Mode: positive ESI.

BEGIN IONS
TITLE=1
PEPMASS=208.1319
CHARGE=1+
121.089 100
106.067 21
120.081 17 C8H10N+ (loss of C4H8O2)
122.095 9
180.103 8 C10H14NO2+ (loss of C2H4)
72.936 8
81.057 7
123.099 5
146.103 5
162.123 4
58.066 4
134.105 4
136.042 4
166.065 3
60.951 3
69.069 3
END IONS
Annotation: Composition C12H18NO2+; not identified further. Estimated probability 1.00. Observed at 0.8 min.

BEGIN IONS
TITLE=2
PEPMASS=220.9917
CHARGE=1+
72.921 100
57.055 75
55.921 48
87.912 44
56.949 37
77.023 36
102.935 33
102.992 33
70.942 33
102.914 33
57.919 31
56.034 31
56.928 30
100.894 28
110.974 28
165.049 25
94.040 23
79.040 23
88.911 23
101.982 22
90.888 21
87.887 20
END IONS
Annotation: Not annotated. Observed at 0.9 min.

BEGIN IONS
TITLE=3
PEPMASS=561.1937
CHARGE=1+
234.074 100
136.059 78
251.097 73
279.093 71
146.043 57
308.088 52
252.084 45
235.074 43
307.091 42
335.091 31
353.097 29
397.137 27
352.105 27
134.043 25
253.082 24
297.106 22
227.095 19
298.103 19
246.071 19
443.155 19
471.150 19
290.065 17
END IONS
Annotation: No annotation. Observed at 1.0 min.

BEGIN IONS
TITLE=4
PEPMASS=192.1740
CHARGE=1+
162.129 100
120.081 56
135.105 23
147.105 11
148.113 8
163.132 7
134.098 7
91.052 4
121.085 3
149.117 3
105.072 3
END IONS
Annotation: No annotation. Observed at 1.4 min.

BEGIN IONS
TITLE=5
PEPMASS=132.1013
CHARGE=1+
58.066 100 C3H8N+ (loss of C3H6O2)
55.936 13
91.055 11
89.037 8
56.943 7
92.052 7
60.076 6
55.016 5
72.939 5
59.068 4
66.049 4
71.931 4
103.057 4
118.066 4
END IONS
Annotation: Composition C6H14NO2+; not identified further. Class: Carboxylic acids and derivatives. Estimated probability 1.00. Observed at 1.5 min.

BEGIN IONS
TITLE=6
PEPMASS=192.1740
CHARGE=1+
162.128 100 C11H16N+ (loss of C2H6)
146.096 29
163.132 26
134.095 24 C9H12N+ (loss of C4H10)
120.081 20 C8H10N+ (loss of C5H12)
107.072 17
135.107 16
147.104 13
55.056 12
81.057 9
148.111 9 C10H14N+ (loss of C3H8)
69.043 8
148.089 7
105.073 6
164.138 6
58.065 6 C3H8N+
77.038 5 C6H5+
122.098 5 C8H12N+ (loss of C5H10)
95.059 5
94.070 5
137.071 4
72.985 4
END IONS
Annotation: Composition C13H22N+; not identified further. Estimated probability 1.00. Observed at 1.5 min.

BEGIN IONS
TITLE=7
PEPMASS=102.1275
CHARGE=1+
58.066 100 C3H8N+ (loss of C3H8)
51.022 25
77.035 17
63.021 14
62.984 9
74.919 9
END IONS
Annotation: Ion C6H16N+, likely [M+H]+ of C6H15N; structure open. Class: Organonitrogen compounds. Estimated probability 0.91. Observed at 1.6 min.
Chance of each structure: Triethylamine, CCN(CC)CC as [M+H]+, p=0.40 | trimethyl(propyl)azanium, CCC[N+](C)(C)C as [M]+, p=0.22 | N,N-dimethylbutylamine, CCCCN(C)C as [M+H]+, p=0.05 | diethyl(dimethyl)azanium, CC[N+](C)(C)CC as [M]+, p=0.04 | not listed, p=0.29

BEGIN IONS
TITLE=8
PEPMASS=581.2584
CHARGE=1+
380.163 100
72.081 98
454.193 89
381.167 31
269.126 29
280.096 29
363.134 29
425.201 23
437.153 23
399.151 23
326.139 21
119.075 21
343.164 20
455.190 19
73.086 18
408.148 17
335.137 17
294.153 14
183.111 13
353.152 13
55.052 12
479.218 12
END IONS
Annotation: Unassigned. Observed at 1.8 min.

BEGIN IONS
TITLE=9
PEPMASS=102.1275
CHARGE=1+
58.065 100 C3H8N+ (loss of C3H8)
51.022 81
77.039 19
59.067 7
72.079 5 C4H10N+ (loss of C2H6)
END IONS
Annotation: Ion C6H16N+, likely [M+H]+ of C6H15N; structure open. Class: Organonitrogen compounds. Estimated probability 0.96. Observed at 2.0 min.
Chance of each structure for C6H15N [M+H]+: Triethylamine, CCN(CC)CC, p=0.41 | N,N-dimethylbutylamine, CCCCN(C)C, p=0.12 | 1,3-Dimethylbutylamine, CC(C)CC(C)N, p=0.07 | not listed, p=0.40

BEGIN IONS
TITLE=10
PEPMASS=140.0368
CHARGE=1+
58.065 100 C3H8N+ (loss of H2O3S)
56.050 34 C3H6N+ (loss of H4O3S)
115.054 15
64.969 9 HO2S+ (loss of C3H9NO)
116.056 7
66.963 6
78.986 6
80.965 6 HO3S+ (loss of C3H9N)
59.067 4
END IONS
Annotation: Ion C3H10NO3S+, likely [M+H]+ of C3H9NO3S; structure open. Estimated probability 0.96. Observed at 2.1 min.
Chance of each structure for C3H9NO3S [M+H]+: N-Methyltaurine, CNCCS(=O)(=O)O, p=0.40 | Homotaurine, NCCCS(=O)(=O)O, p=0.27 | not listed, p=0.33

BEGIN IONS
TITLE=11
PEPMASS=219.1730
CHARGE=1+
91.053 100 C7H7+
77.038 44 C6H5+
105.069 44 C8H9+
173.097 41
133.102 35 C10H13+ (loss of C5H10O)
93.069 34 C7H9+
69.068 33
119.086 27 C9H11+
81.068 26
127.052 25
106.074 21
117.071 20 C9H9+
130.078 19
55.017 18 C3H3O+
128.060 18
122.070 18
67.054 18 C5H7+
55.051 17
118.081 17
78.045 16
155.078 13
146.105 12
END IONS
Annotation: Composition C15H23O+; not identified further. Estimated probability 0.99. Observed at 2.2 min.

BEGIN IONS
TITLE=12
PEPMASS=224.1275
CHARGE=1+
122.097 100 C8H12N+
105.069 99 C8H9+
79.053 66 C6H7+
67.055 48 C5H7+
94.065 41 C6H8N+
136.111 41 C9H14N+ (loss of C3H4O3)
55.054 39 C4H7+
148.076 38 C9H10NO+ (loss of C3H8O2)
106.071 37
77.038 35 C6H5+
120.084 35
121.094 31
81.058 30
96.084 30
108.056 28
93.069 27 C7H9+
81.067 26
107.074 25
123.083 24
103.053 22 C8H7+
56.049 21 C3H6N+
80.066 21
END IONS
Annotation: Composition C12H18NO3+; not identified further. Estimated probability 0.99. Observed at 2.2 min.

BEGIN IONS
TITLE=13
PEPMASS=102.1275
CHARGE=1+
58.065 100 C3H8N+ (loss of C3H8)
51.023 27
77.037 23
50.014 12
74.922 11
END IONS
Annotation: Ion C6H16N+, likely [M+H]+ of C6H15N; structure open. Class: Organonitrogen compounds. Estimated probability 0.92. Observed at 2.3 min.
Chance of each structure: Triethylamine, CCN(CC)CC as [M+H]+, p=0.40 | trimethyl(propyl)azanium, CCC[N+](C)(C)C as [M]+, p=0.22 | N,N-dimethylbutylamine, CCCCN(C)C as [M+H]+, p=0.05 | diethyl(dimethyl)azanium, CC[N+](C)(C)CC as [M]+, p=0.04 | not listed, p=0.29

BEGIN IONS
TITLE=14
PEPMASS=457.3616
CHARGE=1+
115.087 100 C5H11N2O+
70.065 73 C4H8N+
116.072 35 C5H10NO2+
81.070 10 C6H9+
97.075 6 C5H9N2+
95.085 4 C7H11+
71.049 4
83.084 4
159.077 4
133.097 3
91.053 3
113.071 3
END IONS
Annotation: Composition C25H49N2O5+; not identified further. Class: Carboxylic acids and derivatives. Estimated probability 0.98. Observed at 2.4 min.

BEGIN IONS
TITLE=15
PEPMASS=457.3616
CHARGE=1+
70.066 100 C4H8N+
115.088 67 C5H11N2O+
116.070 20 C5H10NO2+
55.054 14 C4H7+
81.072 12
121.100 11 C9H13+
87.091 11 C4H11N2+
93.071 10 C7H9+
103.053 8 C8H7+
71.068 7
109.099 7
107.087 7 C8H11+
133.098 7 C5H13N2O2+
71.084 6 C5H11+
74.023 5 C2H4NO2+
114.057 5
98.059 5 C5H8NO+
160.073 5
161.127 4
196.078 4
95.087 4
89.114 4
END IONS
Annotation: Ion C25H49N2O5+, likely [M+H]+ of C25H48N2O5; structure open. Estimated probability 0.93. Observed at 2.4 min.
Chance of each structure for C25H48N2O5 [M+H]+: NCCCC(NC(=O)CCCCCCCCCCCCCCCCCCC(=O)O)C(=O)O (in silico), p=0.09 | NC(CCCNC(=O)CCCCCCCCCCCCCCCCCCC(=O)O)C(=O)O (in silico), p=0.03 | not listed, p=0.88

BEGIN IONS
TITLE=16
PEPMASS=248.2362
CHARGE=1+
148.111 100 C10H14N+
178.158 69 C12H20N+ (loss of C5H10)
149.121 31
121.088 17
135.102 11
179.164 9
120.081 8 C8H10N+
150.128 8 C10H16N+ (loss of C7H14)
94.072 7
134.097 6 C9H12N+
55.054 6 C4H7+
163.137 5
106.062 5
141.110 5
93.055 4
67.053 3
126.049 3
176.144 3
END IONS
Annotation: Composition C17H30N+; not identified further. Estimated probability 0.99. Observed at 2.5 min.

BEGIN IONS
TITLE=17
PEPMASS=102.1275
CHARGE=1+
58.066 100 C3H8N+ (loss of C3H8)
51.023 34
50.015 19
77.038 17
74.920 5
END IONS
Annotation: Ion C6H16N+, likely [M+H]+ of C6H15N; structure open. Estimated probability 0.96. Observed at 2.6 min.
Chance of each structure for C6H15N [M+H]+: Triethylamine, CCN(CC)CC, p=0.38 | 1,3-Dimethylbutylamine, CC(C)CC(C)N, p=0.10 | N,N-dimethylbutylamine, CCCCN(C)C, p=0.08 | hexylamine, CCCCCCN, p=0.07 | not listed, p=0.37

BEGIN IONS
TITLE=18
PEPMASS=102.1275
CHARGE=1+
58.064 100 C3H8N+ (loss of C3H8)
51.023 42
77.036 38
72.082 12 C4H10N+ (loss of C2H6)
60.065 11
74.918 8
50.014 7
62.013 6
END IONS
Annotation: Ion C6H16N+, likely [M+H]+ of C6H15N; structure open. Estimated probability 0.91. Observed at 2.8 min.
Chance of each structure: Triethylamine, CCN(CC)CC as [M+H]+, p=0.40 | trimethyl(propyl)azanium, CCC[N+](C)(C)C as [M]+, p=0.22 | N,N-dimethylbutylamine, CCCCN(C)C as [M+H]+, p=0.05 | diethyl(dimethyl)azanium, CC[N+](C)(C)CC as [M]+, p=0.04 | not listed, p=0.29

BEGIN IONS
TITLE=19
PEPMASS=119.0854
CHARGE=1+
77.039 100 C6H5+ (loss of C3H6)
51.023 97 C4H3+ (loss of C5H8)
78.046 76
65.039 71 C5H5+ (loss of C4H6)
91.054 43 C7H7+ (loss of C2H4)
103.053 21 C8H7+ (loss of CH4)
50.017 20
67.029 20
53.038 8 C4H5+ (loss of C5H6)
52.030 8
115.053 7
102.046 7
63.022 5 C5H3+ (loss of C4H8)
55.056 5
79.059 5
104.062 3
59.069 3
END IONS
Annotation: Composition C9H11+; not identified further. Estimated probability 0.99. Observed at 2.8 min.

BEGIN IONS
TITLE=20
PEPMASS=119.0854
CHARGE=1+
51.023 100 C4H3+ (loss of C5H8)
77.038 85 C6H5+ (loss of C3H6)
65.038 50 C5H5+ (loss of C4H6)
91.055 37 C7H7+ (loss of C2H4)
78.045 19
53.037 15 C4H5+ (loss of C5H6)
66.041 13
76.027 10
103.052 9
94.039 8
115.052 8
104.058 6
75.018 5
52.027 5
63.022 5 C5H3+ (loss of C4H8)
END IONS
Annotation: Composition C9H11+; not identified further. Estimated probability 0.99. Observed at 2.8 min.

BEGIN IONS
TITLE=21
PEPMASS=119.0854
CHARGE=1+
77.038 100 C6H5+ (loss of C3H6)
51.023 70 C4H3+ (loss of C5H8)
65.040 46 C5H5+ (loss of C4H6)
91.054 30 C7H7+ (loss of C2H4)
78.045 27
53.038 18 C4H5+ (loss of C5H6)
103.051 16
102.050 9
115.052 8
79.054 8 C6H7+ (loss of C3H4)
66.043 8
62.016 6
55.933 6
93.067 6
55.052 5
52.026 5
67.052 5
63.026 5
116.055 4
113.039 4
89.037 3
59.073 3
END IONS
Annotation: Composition C9H11+; not identified further. Estimated probability 0.99. Observed at 2.8 min.

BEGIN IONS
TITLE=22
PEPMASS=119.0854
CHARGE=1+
77.038 100 C6H5+ (loss of C3H6)
65.039 82 C5H5+ (loss of C4H6)
51.023 67 C4H3+ (loss of C5H8)
78.047 65
103.054 45 C8H7+ (loss of CH4)
91.053 38 C7H7+ (loss of C2H4)
53.038 18 C4H5+ (loss of C5H6)
63.022 17 C5H3+ (loss of C4H8)
115.055 12
67.052 9
59.065 7
67.028 7
52.026 6
104.063 6
66.041 6
79.051 6
90.041 5
54.043 4
END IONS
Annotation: Composition C9H11+; not identified further. Estimated probability 0.99. Observed at 2.8 min.

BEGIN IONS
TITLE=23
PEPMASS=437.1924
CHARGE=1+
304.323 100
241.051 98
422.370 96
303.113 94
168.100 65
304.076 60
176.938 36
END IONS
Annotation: Not annotated. Observed at 2.8 min.

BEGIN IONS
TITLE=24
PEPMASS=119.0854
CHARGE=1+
51.023 100 C4H3+ (loss of C5H8)
77.038 81 C6H5+ (loss of C3H6)
65.038 75 C5H5+ (loss of C4H6)
78.047 40
91.053 36 C7H7+ (loss of C2H4)
63.023 18 C5H3+ (loss of C4H8)
103.054 18 C8H7+ (loss of CH4)
53.038 16 C4H5+ (loss of C5H6)
66.040 12
52.029 11
62.013 8
54.041 6
58.065 6
55.053 6 C4H7+ (loss of C5H4)
115.049 5
76.031 5
50.017 5
90.040 3
89.035 3
END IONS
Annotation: Composition C9H11+; not identified further. Estimated probability 0.99. Observed at 2.8 min.

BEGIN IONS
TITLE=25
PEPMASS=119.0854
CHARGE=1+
77.039 100 C6H5+ (loss of C3H6)
51.023 46 C4H3+ (loss of C5H8)
65.038 27 C5H5+ (loss of C4H6)
91.054 24 C7H7+ (loss of C2H4)
78.047 21
103.052 10
115.055 8
75.024 7
67.054 6 C5H7+ (loss of C4H4)
52.028 6
102.047 5
67.031 5
74.012 4
50.013 3
END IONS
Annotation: Composition C9H11+; not identified further. Estimated probability 0.99. Observed at 2.8 min.

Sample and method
Organism listed for the study: Marine sponges, algae and tunicates
Study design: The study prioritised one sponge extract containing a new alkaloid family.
Extract: n-BuOH partition of EtOH extract
Method: UPLC-QTOF MS/MS, Agilent 6545
Material: marine sponge n-BuOH extract
Data set: Marine Specimens Lab
Repository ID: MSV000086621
